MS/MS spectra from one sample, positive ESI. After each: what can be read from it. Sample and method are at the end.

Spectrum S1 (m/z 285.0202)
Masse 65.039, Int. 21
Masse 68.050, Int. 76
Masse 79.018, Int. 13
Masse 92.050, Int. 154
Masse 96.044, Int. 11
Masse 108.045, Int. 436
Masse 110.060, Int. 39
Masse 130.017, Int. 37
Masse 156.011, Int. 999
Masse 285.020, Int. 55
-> C10H9ClN4O2S, seen as [M+H]+. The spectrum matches Sulfachloropyridazine, Nc1ccc(S(=O)(=O)Nc2ccc(Cl)nn2)cc1 (MSI level 2). Stereochemistry is not determined. Belongs to Benzenoids / Benzene and substituted derivatives. It comes off at 2.3 min.
Assigned peaks: 65.039 = C5H5+ | 68.050 = C4H6N+ | 79.018 = C5H3O+ | 92.050 = C6H6N+ (*c1ccc(N)cc1) | 96.044 = C5H6NO+ | 108.045 = C6H6NO+ | 110.060 = C6H8NO+ | 130.017 = C4H5ClN3+ (*Nc1ccc(Cl)nn1) | 156.011 = C6H6NO2S+ (*S(=O)(=O)c1ccc(N)cc1) | 285.020 = precursor

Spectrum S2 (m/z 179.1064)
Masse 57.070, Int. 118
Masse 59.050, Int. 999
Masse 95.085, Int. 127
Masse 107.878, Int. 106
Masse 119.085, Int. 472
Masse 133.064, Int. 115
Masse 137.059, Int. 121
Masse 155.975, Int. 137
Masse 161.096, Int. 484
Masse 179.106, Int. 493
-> The ion is C11H15O2+. Class: Organooxygen compounds. May be an in-source fragment. It comes off at 2.3 min.
Assigned peaks: 57.070 = C4H9+ | 59.050 = C3H7O+ | 95.085 = C7H11+ (loss of C4H4O2) | 119.085 = C9H11+ (loss of C2H4O2) | 137.059 = C8H9O2+ (loss of C3H6) | 161.096 = C11H13O+ (loss of H2O) | 179.106 = precursor

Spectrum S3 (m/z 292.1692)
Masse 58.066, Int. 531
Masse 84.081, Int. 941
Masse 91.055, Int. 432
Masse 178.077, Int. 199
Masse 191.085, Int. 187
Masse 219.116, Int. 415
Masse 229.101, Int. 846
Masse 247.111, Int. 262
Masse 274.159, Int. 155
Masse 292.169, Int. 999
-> Likely formula C20H21NO ([M+H]+, ion C20H22NO+). Class: Dibenzocycloheptenes. It comes off at 2.7 min.
Candidates for C20H21NO [M+H]+, with the chance of each: 24% CN(C)CCC=C1c2ccccc2C2OC2c2ccccc21 | 14% CN(C)CCC=C1c2ccccc2CC(=O)c2ccccc21 (in silico) | 62% something else
Assigned peaks: 58.066 = C3H8N+ | 84.081 = C5H10N+ | 91.055 = C7H7+ | 178.077 = C14H10+• | 191.085 = C15H11+ | 219.116 = C17H15+ (loss of C3H7NO) | 229.101 = C18H13+ (loss of C2H9NO) | 247.111 = C18H15O+ (loss of C2H7N) | 274.159 = C20H20N+ (loss of H2O) | 292.169 = precursor

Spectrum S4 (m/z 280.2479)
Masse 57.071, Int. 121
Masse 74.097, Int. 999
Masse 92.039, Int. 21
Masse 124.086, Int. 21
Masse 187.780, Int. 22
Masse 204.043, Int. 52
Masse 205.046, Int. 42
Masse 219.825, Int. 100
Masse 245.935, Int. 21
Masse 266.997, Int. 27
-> No annotation. It comes off at 2.1 min.

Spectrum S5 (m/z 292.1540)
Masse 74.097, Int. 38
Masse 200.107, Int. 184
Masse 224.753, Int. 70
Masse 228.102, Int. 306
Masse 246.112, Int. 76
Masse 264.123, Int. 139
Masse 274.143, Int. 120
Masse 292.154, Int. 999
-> Likely formula C16H21NO4 ([M+H]+, ion C16H22NO4+). It comes off at 2.5 min.
Assigned peaks: 74.097 = C4H12N+ | 200.107 = C13H14NO+ (loss of C3H8O3) | 228.102 = C14H14NO2+ (loss of C2H8O2) | 246.112 = C14H16NO3+ (loss of C2H6O) | 264.123 = C14H18NO4+ (loss of C2H4) | 274.143 = C16H20NO3+ (loss of H2O) | 292.154 = precursor

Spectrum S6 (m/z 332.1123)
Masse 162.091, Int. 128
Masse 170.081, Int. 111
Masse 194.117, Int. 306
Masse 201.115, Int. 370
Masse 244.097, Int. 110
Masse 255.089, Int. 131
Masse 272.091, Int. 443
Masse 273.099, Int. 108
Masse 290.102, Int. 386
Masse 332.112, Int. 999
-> Ion formula probably C17H18NO6+. It comes off at 2.7 min.
Assigned peaks: 162.091 = C10H12NO+ | 170.081 = C8H12NO3+ | 201.115 = C13H15NO+• | 244.097 = C14H14NO3+ (loss of C3H4O3) | 255.089 = C15H13NO3+• | 272.091 = C15H14NO4+ (loss of C2H4O2) | 273.099 = C15H15NO4+• | 290.102 = C15H16NO5+ (loss of C2H2O) | 332.112 = precursor

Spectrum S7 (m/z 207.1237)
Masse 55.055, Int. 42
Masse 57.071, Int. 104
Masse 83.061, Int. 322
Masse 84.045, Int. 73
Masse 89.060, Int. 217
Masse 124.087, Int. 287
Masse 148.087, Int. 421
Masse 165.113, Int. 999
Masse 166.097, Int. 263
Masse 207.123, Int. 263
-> The ion is C10H15N4O+. It comes off at 2.2 min.
Assigned peaks: 55.055 = C4H7+ | 57.071 = C4H9+ | 83.061 = C4H7N2+ | 84.045 = C4H6NO+ | 124.087 = C6H10N3+ (loss of C4H5NO) | 148.087 = C8H10N3+ (loss of C2H5NO) | 165.113 = C8H13N4+ (loss of C2H2O) | 166.097 = C8H12N3O+ (loss of C2H3N) | 207.123 = precursor

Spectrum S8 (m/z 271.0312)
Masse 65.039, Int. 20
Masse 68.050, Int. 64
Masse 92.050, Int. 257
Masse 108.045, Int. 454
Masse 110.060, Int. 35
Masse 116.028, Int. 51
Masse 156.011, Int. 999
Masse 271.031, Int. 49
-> sulfamethizole, C9H10N4O2S2, [M+H]+, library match (level 2). SMILES Cc1nnc(NS(=O)(=O)c2ccc(N)cc2)s1. Class: Benzene and substituted derivatives. It comes off at 1.8 min.
Assigned peaks: 65.039 = C5H5+ | 68.050 = C4H6N+ | 92.050 = C6H6N+ (*c1ccc(N)cc1) | 108.045 = C6H6NO+ | 110.060 = C6H8NO+ | 116.028 = C3H6N3S+ | 156.011 = C6H6NO2S+ (*S(=O)(=O)c1ccc(N)cc1) | 271.031 = precursor

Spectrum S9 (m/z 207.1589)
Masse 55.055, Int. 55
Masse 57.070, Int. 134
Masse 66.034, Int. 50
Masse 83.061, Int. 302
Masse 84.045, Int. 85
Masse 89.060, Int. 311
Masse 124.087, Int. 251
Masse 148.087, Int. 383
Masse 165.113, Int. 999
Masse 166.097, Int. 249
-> Likely formula C10H22O4 ([M+H]+, ion C10H23O4+). Class: Organooxygen compounds. It comes off at 2.3 min.
Assigned peaks: 55.055 = C4H7+ | 57.070 = C4H9+ | 89.060 = C4H9O2+ | 165.113 = C7H17O4+ (loss of C3H6)

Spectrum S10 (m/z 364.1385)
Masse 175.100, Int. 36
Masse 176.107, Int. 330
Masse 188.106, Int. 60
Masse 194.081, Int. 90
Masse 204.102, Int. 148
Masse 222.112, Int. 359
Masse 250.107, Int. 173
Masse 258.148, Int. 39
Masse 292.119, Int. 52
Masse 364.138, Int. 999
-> The ion is C18H22NO7+. It comes off at 2.8 min.
Assigned peaks: 175.100 = C11H13NO+• | 176.107 = C11H14NO+ | 188.106 = C12H14NO+ | 194.081 = C10H12NO3+ | 204.102 = C12H14NO2+ | 222.112 = C12H16NO3+ | 250.107 = C13H16NO4+ | 364.138 = precursor

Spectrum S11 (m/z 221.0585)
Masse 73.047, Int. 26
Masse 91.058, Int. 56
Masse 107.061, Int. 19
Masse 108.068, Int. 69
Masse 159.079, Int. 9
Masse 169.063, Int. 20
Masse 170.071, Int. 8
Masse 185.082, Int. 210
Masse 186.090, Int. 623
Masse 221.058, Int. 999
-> Likely formula C10H9ClN4 ([M+H]+, ion C10H10ClN4+). It comes off at 2.2 min.
Candidates for C10H9ClN4 [M+H]+, with the chance of each: 29% 4-N-(6-chloropyridazin-3-yl)benzene-1,4-diamine, Nc1ccc(Nc2ccc(Cl)nn2)cc1 | 4% 4-N-(5-chloropyrimidin-2-yl)benzene-1,4-diamine, Nc1ccc(Nc2ncc(Cl)cn2)cc1 | 3% Nc1ccc(Nc2nccc(Cl)n2)cc1 (in silico) | 64% something else
Assigned peaks: 108.068 = C6H8N2+• | 185.082 = C10H9N4+ (loss of HCl) | 186.090 = C10H10N4+• | 221.058 = precursor

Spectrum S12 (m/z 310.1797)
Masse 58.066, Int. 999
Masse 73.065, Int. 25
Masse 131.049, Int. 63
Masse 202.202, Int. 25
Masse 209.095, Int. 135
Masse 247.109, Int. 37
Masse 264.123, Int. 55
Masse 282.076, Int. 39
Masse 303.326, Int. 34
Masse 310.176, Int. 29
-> The ion is C20H24NO2+. It comes off at 2.7 min.
Assigned peaks: 58.066 = C3H8N+ | 131.049 = C9H7O+ | 209.095 = C15H13O+

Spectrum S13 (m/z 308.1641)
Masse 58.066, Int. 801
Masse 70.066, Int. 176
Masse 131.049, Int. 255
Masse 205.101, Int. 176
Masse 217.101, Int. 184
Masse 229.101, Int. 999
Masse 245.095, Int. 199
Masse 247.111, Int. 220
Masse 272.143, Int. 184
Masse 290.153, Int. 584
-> Likely formula C20H21NO2 ([M+H]+, ion C20H22NO2+). Class: Dibenzocycloheptenes. It comes off at 2.5 min.
Assigned peaks: 58.066 = C3H8N+ | 70.066 = C4H8N+ | 131.049 = C9H7O+ | 205.101 = C16H13+ | 217.101 = C17H13+ (loss of C3H9NO2) | 229.101 = C18H13+ (loss of C2H9NO2) | 245.095 = C18H13O+ (loss of C2H9NO) | 272.143 = C20H18N+ (loss of 2 H2O) | 290.153 = C20H20NO+ (loss of H2O)

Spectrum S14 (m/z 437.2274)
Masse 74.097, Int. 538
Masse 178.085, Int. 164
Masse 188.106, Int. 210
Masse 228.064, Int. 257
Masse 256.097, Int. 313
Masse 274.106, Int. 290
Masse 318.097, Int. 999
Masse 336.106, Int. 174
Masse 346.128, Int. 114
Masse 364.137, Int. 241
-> Not annotated. It comes off at 1.7 min.

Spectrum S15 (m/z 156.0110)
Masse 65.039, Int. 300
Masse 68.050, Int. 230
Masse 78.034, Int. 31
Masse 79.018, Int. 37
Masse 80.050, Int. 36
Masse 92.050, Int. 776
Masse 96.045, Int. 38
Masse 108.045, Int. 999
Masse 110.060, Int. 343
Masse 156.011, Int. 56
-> C6H7NO3S, seen as [M+H-H2O]+; assigned to Sulfanilic acid, Nc1ccc(S(=O)(=O)O)cc1. Class: Benzene and substituted derivatives. It comes off at 1.8 min.
Candidates for C6H7NO3S [M+H-H2O]+, with the chance of each: 99% Sulfanilic acid, Nc1ccc(S(=O)(=O)O)cc1 | 1% something else
Assigned peaks: 65.039 = C5H5+ (loss of CHNO2S) | 68.050 = C4H6N+ (loss of C2O2S) | 92.050 = C6H6N+ (*c1ccc(N)cc1) | 108.045 = C6H6NO+ (loss of OS) | 156.011 = precursor

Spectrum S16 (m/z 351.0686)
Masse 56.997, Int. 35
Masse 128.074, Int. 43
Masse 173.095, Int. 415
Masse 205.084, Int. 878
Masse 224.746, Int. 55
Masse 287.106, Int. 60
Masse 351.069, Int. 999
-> Unknown. It comes off at 2.0 min.

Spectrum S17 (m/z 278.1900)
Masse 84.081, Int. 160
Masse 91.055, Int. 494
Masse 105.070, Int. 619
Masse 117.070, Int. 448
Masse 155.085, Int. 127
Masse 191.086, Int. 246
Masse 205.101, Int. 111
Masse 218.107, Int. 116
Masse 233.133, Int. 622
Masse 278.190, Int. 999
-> The ion is C20H24N+. Class: Dibenzocycloheptenes. It comes off at 2.8 min.
Assigned peaks: 84.081 = C5H10N+ | 91.055 = C7H7+ | 105.070 = C8H9+ | 117.070 = C9H9+ | 191.086 = C15H11+ (loss of C5H13N) | 205.101 = C16H13+ (loss of C4H11N) | 233.133 = C18H17+ (loss of C2H7N) | 278.190 = precursor

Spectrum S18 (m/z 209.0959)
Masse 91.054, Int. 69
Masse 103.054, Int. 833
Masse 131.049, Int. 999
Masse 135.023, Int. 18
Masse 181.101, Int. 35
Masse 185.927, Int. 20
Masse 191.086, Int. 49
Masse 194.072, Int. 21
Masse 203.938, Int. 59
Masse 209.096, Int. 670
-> Likely formula C15H12O ([M+H]+, ion C15H13O+). It comes off at 2.6 min.
Candidates for C15H12O [M+H]+, with the chance of each: 9% Chalcone, O=C(C=Cc1ccccc1)c1ccccc1 | 8% 3,3-diphenylprop-1-en-1-one, O=C=CC(c1ccccc1)c1ccccc1 | 83% something else
Assigned peaks: 91.054 = C7H7+ | 103.054 = C8H7+ | 131.049 = C9H7O+ (loss of C6H6) | 191.086 = C15H11+ (loss of H2O) | 209.096 = precursor

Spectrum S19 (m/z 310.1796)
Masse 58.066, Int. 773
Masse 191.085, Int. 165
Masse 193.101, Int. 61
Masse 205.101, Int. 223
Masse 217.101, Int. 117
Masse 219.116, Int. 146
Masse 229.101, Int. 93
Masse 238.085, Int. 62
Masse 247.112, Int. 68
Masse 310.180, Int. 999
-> The ion is C20H24NO2+. It comes off at 2.3 min.
Assigned peaks: 58.066 = C3H8N+ | 191.085 = C15H11+ | 193.101 = C15H13+ | 205.101 = C16H13+ | 217.101 = C17H13+ (loss of C3H11NO2) | 219.116 = C17H15+ (loss of C3H9NO2) | 229.101 = C18H13+ (loss of C2H11NO2) | 247.112 = C18H15O+ (loss of C2H9NO) | 310.180 = precursor

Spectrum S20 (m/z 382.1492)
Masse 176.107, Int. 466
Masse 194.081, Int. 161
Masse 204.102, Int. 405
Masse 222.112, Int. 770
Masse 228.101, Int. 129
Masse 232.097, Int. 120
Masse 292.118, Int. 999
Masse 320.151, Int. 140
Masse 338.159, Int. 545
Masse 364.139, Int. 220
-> Likely formula C18H23NO8 ([M+H]+, ion C18H24NO8+). It comes off at 2.5 min.
Assigned peaks: 176.107 = C11H14NO+ | 194.081 = C10H12NO3+ | 204.102 = C12H14NO2+ | 222.112 = C12H16NO3+ | 228.101 = C14H14NO2+ | 232.097 = C13H14NO3+ | 292.118 = C15H18NO5+ (loss of C3H6O3) | 338.159 = C17H24NO6+ (loss of CO2) | 364.139 = C18H22NO7+ (loss of H2O)

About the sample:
Instrument: Q Exactive HF
Preparation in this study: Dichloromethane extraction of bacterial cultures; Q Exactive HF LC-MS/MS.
Run type: pooled QC
Title: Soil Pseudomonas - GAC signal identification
